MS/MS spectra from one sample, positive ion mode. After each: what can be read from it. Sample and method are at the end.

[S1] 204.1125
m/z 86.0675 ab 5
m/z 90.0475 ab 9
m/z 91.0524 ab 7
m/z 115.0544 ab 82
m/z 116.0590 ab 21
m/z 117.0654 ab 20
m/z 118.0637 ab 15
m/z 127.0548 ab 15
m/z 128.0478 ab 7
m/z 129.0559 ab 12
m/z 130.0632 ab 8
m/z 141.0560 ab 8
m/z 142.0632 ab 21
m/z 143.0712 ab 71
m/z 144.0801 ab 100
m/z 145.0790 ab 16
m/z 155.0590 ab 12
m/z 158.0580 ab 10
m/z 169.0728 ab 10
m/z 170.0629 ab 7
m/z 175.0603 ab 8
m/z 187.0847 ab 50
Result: Ion C11H14N3O+, likely [M+H]+ of C11H13N3O; structure open. Likely class: Indoles and derivatives. RT = 1.4 min.
Candidates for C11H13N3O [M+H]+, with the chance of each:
- 5-Carboxamidotryptamine, NCCc1c[nH]c2ccc(C(N)=O)cc12 0.46
- NC(=O)NCCc1c[nH]c2ccccc12 0.30
- other 0.24

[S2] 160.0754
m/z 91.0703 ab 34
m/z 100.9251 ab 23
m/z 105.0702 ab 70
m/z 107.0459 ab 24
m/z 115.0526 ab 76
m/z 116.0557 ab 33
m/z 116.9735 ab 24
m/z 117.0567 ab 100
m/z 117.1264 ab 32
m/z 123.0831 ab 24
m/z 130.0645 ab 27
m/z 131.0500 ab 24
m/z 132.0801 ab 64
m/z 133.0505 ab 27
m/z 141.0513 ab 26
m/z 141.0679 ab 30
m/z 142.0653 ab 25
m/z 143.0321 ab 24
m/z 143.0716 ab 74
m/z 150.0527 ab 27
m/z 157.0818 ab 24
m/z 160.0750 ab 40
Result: Ion formula C10H10NO+; adduct and structure open. Possibly formed in the source. RT = 3.0 min

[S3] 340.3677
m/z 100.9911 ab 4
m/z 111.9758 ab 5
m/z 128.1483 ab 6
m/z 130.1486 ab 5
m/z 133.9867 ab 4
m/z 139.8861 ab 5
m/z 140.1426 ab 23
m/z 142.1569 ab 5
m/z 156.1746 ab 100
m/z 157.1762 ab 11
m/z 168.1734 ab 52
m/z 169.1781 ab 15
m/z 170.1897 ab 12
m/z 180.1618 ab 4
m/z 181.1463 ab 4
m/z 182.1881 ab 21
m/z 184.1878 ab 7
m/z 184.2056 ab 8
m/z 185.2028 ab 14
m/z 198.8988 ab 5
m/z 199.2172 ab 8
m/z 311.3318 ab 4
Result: hexetidine, CCCCC(CC)CN1CN(CC(CC)CCCC)CC(C)(N)C1 or a close isomer (C21H45N3, [M+H]+). RT = 5.5 min

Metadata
Acquired on: maXis
Extract: methanol
Run type: standard
Dose: 10 µM
Project: NIH Pharmacologically Active Library
